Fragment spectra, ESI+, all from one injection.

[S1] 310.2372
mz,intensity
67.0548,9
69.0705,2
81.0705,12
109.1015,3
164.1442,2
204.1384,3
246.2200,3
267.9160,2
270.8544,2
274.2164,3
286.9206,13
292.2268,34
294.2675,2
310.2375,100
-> Composition C18H32NO3+; not identified further. (p = 0.99). Retention time: 11.8 min.
Assigned peaks: 67.0548 C5H7+; 69.0705 C5H9+; 81.0705 C6H9+; 109.1015 C8H13+; 164.1442 C11H18N+; 274.2164 C18H28NO+ loss of 2 H2O; 292.2268 C18H30NO2+ loss of H2O; 310.2375 precursor

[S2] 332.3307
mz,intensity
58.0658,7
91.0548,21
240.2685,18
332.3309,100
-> [M]+ of C23H42N: Benzyl-dimethyl-tetradecylammonium, CCCCCCCCCCCCCC[N+](C)(C)Cc1ccccc1, or an isomer much like it. (p = 0.97). Retention time: 12.3 min.
Candidates for C23H42N [M]+, with the chance of each: Benzyl-dimethyl-tetradecylammonium, CCCCCCCCCCCCCC[N+](C)(C)Cc1ccccc1: 0.97; none of these: 0.03
Assigned peaks: 58.0658 C3H8N+; 91.0548 C7H7+; 240.2685 C16H34N+ loss of C7H8; 332.3309 precursor

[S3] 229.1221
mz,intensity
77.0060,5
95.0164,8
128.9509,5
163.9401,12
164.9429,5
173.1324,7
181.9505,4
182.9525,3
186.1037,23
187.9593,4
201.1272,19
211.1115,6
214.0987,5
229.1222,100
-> Composition C15H17O2+; not identified further. (p = 1.00). Retention time: 11.5 min.
Assigned peaks: 173.1324 C13H17+ loss of C2O2; 186.1037 C13H14O+•; 201.1272 C14H17O+ loss of CO; 211.1115 C15H15O+ loss of H2O; 214.0987 C14H14O2+•; 229.1222 precursor

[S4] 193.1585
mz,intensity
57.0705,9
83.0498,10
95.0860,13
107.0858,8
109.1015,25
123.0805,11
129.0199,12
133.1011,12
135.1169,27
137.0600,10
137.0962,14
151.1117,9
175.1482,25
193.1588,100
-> Composition C13H21O+; not identified further. (p = 0.99). Retention time: 12.4 min.
Assigned peaks: 57.0705 C4H9+; 83.0498 C5H7O+; 95.0860 C7H11+ loss of C6H10O; 107.0858 C8H11+ loss of C5H10O; 109.1015 C8H13+ loss of C5H8O; 123.0805 C8H11O+ loss of C5H10; 133.1011 C10H13+ loss of C3H8O; 135.1169 C10H15+ loss of C3H6O; 137.0962 C9H13O+ loss of C4H8; 151.1117 C10H15O+ loss of C3H6; 175.1482 C13H19+ loss of H2O; 193.1588 precursor

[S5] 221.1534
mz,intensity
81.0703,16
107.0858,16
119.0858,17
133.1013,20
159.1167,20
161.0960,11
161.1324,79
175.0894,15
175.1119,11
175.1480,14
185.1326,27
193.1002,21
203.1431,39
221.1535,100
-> C14H21O2+; most likely C14H20O2 as [M+H]+. No structure assigned. (p = 0.82). Retention time: 11.4 min.
Assigned peaks: 81.0703 C6H9+; 107.0858 C8H11+; 119.0858 C9H11+; 133.1013 C10H13+ loss of C4H8O2; 159.1167 C12H15+ loss of C2H6O2; 161.0960 C11H13O+ loss of C3H8O; 161.1324 C12H17+ loss of C2H4O2; 175.1119 C12H15O+ loss of C2H6O; 175.1480 C13H19+ loss of CH2O2; 185.1326 C14H17+ loss of 2 H2O; 203.1431 C14H19O+ loss of H2O; 221.1535 precursor

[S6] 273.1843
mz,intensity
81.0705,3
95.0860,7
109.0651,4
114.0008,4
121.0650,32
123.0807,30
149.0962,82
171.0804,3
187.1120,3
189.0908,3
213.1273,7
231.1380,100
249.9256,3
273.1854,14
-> Composition C18H25O2+; not identified further. (p = 0.95). Retention time: 12.5 min.
Assigned peaks: 95.0860 C7H11+; 121.0650 C8H9O+; 123.0807 C8H11O+; 149.0962 C10H13O+; 213.1273 C15H17O+ loss of C3H8O; 231.1380 C15H19O2+ loss of C3H6; 273.1854 precursor

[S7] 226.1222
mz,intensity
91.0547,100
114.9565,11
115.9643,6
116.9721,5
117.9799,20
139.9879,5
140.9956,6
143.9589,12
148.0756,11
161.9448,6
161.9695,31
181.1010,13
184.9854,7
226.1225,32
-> C15H16NO+; most likely C15H15NO as [M+H]+. No structure assigned. Likely class: Benzene and substituted derivatives. (p = 0.93). Retention time: 12.3 min.
Candidates for C15H15NO [M+H]+, with the chance of each: N-Benzyl-2-phenylacetamide, O=C(Cc1ccccc1)NCc1ccccc1: 0.24; N,N-dibenzylformamide, O=CN(Cc1ccccc1)Cc1ccccc1: 0.06; none of these: 0.70
Assigned peaks: 91.0547 C7H7+; 148.0756 C9H10NO+ loss of C6H6; 181.1010 C14H13+ loss of CH3NO; 226.1225 precursor

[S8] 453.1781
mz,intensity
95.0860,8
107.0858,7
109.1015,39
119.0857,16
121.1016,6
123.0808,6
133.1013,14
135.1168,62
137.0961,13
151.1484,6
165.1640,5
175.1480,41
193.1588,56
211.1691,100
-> C19H33O10S+; most likely C19H32O10S as [M+H]+. No structure assigned. (p = 0.99). Retention time: 12.4 min.
Candidates for C19H32O10S [M+H]+, with the chance of each: CC1=CC(=O)CC(C)(C)C1CCC(C)OC1OC(COS(=O)(=O)O)C(O)C(O)C1O: 0.11; CC1=CC(=O)CC(C)(C)C1CCC(C)OC1OC(CO)C(O)C(OS(=O)(=O)O)C1O (in silico): 0.07; none of these: 0.82
Assigned peaks: 95.0860 C7H11+; 107.0858 C8H11+; 109.1015 C8H13+; 119.0857 C9H11+; 121.1016 C9H13+; 123.0808 C8H11O+; 133.1013 C10H13+; 135.1168 C10H15+; 137.0961 C9H13O+; 151.1484 C11H19+; 165.1640 C12H21+; 175.1480 C13H19+; 193.1588 C13H21O+; 211.1691 C13H23O2+

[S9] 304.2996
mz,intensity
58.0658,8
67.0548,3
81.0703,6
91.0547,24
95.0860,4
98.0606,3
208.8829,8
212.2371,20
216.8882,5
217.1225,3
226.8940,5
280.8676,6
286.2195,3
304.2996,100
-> [M]+ of C21H38N: Benzododecinium, CCCCCCCCCCCC[N+](C)(C)Cc1ccccc1, or an isomer much like it. (p = 0.94). Retention time: 11.8 min.
Candidates for C21H38N [M]+, with the chance of each: Benzododecinium, CCCCCCCCCCCC[N+](C)(C)Cc1ccccc1: 0.94; none of these: 0.06
Assigned peaks: 58.0658 C3H8N+; 67.0548 C5H7+; 81.0703 C6H9+; 91.0547 C7H7+; 95.0860 C7H11+; 212.2371 C14H30N+ loss of C7H8; 304.2996 precursor

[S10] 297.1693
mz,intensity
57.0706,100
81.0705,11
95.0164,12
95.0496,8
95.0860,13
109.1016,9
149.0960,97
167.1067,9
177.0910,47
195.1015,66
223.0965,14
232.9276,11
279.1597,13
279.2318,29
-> C16H25O5+; most likely C16H24O5 as [M+H]+. No structure assigned. (p = 0.71). Retention time: 12.1 min.
Assigned peaks: 57.0706 C4H9+; 81.0705 C6H9+; 95.0496 C6H7O+; 95.0860 C7H11+; 109.1016 C8H13+; 149.0960 C10H13O+; 167.1067 C10H15O2+; 177.0910 C11H13O2+; 195.1015 C11H15O3+; 223.0965 C12H15O4+ loss of C4H10O; 279.1597 C16H23O4+ loss of H2O

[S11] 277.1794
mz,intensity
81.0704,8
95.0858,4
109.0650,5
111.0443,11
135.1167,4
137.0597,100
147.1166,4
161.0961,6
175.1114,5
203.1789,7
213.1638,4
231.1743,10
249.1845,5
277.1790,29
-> Composition C17H25O3+; not identified further. (p = 1.00). Retention time: 12.1 min.
Assigned peaks: 81.0704 C6H9+; 95.0858 C7H11+; 109.0650 C7H9O+; 111.0443 C6H7O2+; 135.1167 C10H15+; 137.0597 C8H9O2+; 147.1166 C11H15+; 161.0961 C11H13O+; 175.1114 C12H15O+; 231.1743 C16H23O+ loss of CH2O2; 277.1790 precursor

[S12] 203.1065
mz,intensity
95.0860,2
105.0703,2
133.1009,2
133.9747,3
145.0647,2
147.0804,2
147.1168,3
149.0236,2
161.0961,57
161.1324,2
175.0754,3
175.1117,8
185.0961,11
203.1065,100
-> Composition C13H15O2+; not identified further. (p = 0.97). Retention time: 12.2 min.
Assigned peaks: 147.1168 C11H15+ loss of C2O2; 161.0961 C11H13O+ loss of C2H2O; 175.0754 C11H11O2+ loss of C2H4; 175.1117 C12H15O+ loss of CO; 185.0961 C13H13O+ loss of H2O; 203.1065 precursor

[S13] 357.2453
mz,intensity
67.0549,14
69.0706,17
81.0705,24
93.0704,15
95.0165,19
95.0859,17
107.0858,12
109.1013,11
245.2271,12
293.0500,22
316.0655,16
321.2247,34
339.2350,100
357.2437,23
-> Level 4: C20H37O3S+. Retention time: 12.2 min.
Assigned peaks: 67.0549 C5H7+; 69.0706 C5H9+; 81.0705 C6H9+; 93.0704 C7H9+; 95.0165 C2H7O2S+; 95.0859 C7H11+; 107.0858 C8H11+; 109.1013 C8H13+; 245.2271 C18H29+; 321.2247 C20H33OS+ loss of 2 H2O; 339.2350 C20H35O2S+ loss of H2O; 357.2437 precursor

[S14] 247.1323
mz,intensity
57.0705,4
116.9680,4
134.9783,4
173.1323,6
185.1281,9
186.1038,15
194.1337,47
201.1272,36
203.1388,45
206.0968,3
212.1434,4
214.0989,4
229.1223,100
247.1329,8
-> Composition C15H19O3+; not identified further. (p = 0.99). Retention time: 11.5 min.
Assigned peaks: 57.0705 C4H9+; 173.1323 C13H17+ loss of C2H2O3; 186.1038 C13H14O+•; 201.1272 C14H17O+ loss of CH2O2; 229.1223 C15H17O2+ loss of H2O; 247.1329 precursor

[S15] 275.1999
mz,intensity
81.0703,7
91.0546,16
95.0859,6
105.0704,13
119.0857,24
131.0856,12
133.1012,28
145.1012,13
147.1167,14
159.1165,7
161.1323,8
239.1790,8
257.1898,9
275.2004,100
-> Composition C18H27O2+; not identified further. Likely class: Fatty Acyls. (p = 1.00). Retention time: 12.3 min.
Assigned peaks: 81.0703 C6H9+; 91.0546 C7H7+; 95.0859 C7H11+; 105.0704 C8H9+; 119.0857 C9H11+; 131.0856 C10H11+; 133.1012 C10H13+; 145.1012 C11H13+; 147.1167 C11H15+; 159.1165 C12H15+; 161.1323 C12H17+; 257.1898 C18H25O+ loss of H2O; 275.2004 precursor

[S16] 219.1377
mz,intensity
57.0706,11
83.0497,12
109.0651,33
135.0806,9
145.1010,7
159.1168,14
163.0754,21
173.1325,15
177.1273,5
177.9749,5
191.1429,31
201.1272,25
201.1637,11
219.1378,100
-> Composition C14H19O2+; not identified further. (p = 1.00). Retention time: 12.0 min.
Assigned peaks: 57.0706 C4H9+; 83.0497 C5H7O+; 109.0651 C7H9O+; 135.0806 C9H11O+ loss of C5H8O; 145.1010 C11H13+ loss of C3H6O2; 159.1168 C12H15+ loss of C2H4O2; 163.0754 C10H11O2+ loss of C4H8; 173.1325 C13H17+ loss of CH2O2; 177.1273 C12H17O+ loss of C2H2O; 191.1429 C13H19O+ loss of CO; 201.1272 C14H17O+ loss of H2O; 219.1378 precursor

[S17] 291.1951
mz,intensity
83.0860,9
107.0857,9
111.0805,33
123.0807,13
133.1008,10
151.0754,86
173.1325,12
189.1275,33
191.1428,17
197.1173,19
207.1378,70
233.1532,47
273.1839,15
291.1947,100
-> Composition C18H27O3+; not identified further. (p = 0.99). Retention time: 12.0 min.
Assigned peaks: 83.0860 C6H11+; 107.0857 C8H11+; 111.0805 C7H11O+; 123.0807 C8H11O+; 133.1008 C10H13+; 151.0754 C9H11O2+; 173.1325 C13H17+; 189.1275 C13H17O+; 191.1428 C13H19O+; 197.1173 C11H17O3+ loss of C7H10; 207.1378 C13H19O2+ loss of C5H8O; 291.1947 precursor

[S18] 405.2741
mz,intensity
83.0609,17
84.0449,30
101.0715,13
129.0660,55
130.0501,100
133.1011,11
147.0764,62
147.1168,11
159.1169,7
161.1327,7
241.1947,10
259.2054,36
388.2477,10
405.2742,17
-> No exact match. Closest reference: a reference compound, CCCCCCCCCCCC(=O)NC(CCC(N)=O)C(=O)O ([M+H]+ 329.2435), shifted by +76.0313 (+C6H4). Ion C23H37N2O4+, neutral C23H36N2O4. The link is tentative. Retention time: 12.1 min.
Assigned peaks: 83.0609 C4H7N2+; 84.0449 C4H6NO+; 101.0715 C4H9N2O+; 129.0660 C5H9N2O2+; 130.0501 C5H8NO3+; 133.1011 C10H13+; 147.0764 C5H11N2O3+; 147.1168 C11H15+; 159.1169 C12H15+; 161.1327 C12H17+; 259.2054 C18H27O+; 405.2742 precursor

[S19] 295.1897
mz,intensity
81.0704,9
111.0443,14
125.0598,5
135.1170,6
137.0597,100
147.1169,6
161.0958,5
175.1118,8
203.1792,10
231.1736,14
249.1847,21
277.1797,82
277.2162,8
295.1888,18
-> C17H27O4+; most likely C17H26O4 as [M+H]+. No structure assigned. (p = 0.82). Retention time: 12.1 min.
Assigned peaks: 81.0704 C6H9+; 111.0443 C6H7O2+; 125.0598 C7H9O2+; 135.1170 C10H15+; 137.0597 C8H9O2+; 147.1169 C11H15+; 161.0958 C11H13O+; 175.1118 C12H15O+; 203.1792 C15H23+ loss of C2H4O4; 249.1847 C16H25O2+ loss of CH2O2; 277.1797 C17H25O3+ loss of H2O; 295.1888 precursor

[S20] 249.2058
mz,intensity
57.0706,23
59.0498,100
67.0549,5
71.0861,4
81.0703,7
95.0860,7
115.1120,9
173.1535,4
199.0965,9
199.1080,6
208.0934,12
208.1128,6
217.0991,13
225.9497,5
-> C13H29O4+; most likely C13H28O4 as [M+H]+. No structure assigned. (p = 0.98). Retention time: 11.8 min.
Candidates for C13H28O4 [M+H]+, with the chance of each: CC(C)(C)OCCCOCCCOCCCO: 0.07; 1-[1-(1-butoxypropan-2-yloxy)propan-2-yloxy]propan-1-ol, CCCCOCC(C)OCC(C)OC(O)CC: 0.04; 3-[3-(3-butoxypropoxy)propoxy]propan-1-ol, CCCCOCCCOCCCOCCCO: 0.04; Tri(propylene glycol) butyl ether, CCCCOCC(C)OCC(C)OCC(C)O: 0.03; none of these: 0.82
Assigned peaks: 57.0706 C4H9+; 59.0498 C3H7O+; 67.0549 C5H7+; 81.0703 C6H9+; 95.0860 C7H11+; 115.1120 C7H15O+; 173.1535 C10H21O2+ loss of C3H8O2

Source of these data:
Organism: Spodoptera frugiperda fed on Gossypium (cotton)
Acquired on: Q Exactive
Preparation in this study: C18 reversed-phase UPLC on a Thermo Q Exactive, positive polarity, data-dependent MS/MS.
Material: larval faeces
Method: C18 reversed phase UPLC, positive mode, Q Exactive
Project: Massive Cotton pos gutcontent faeces
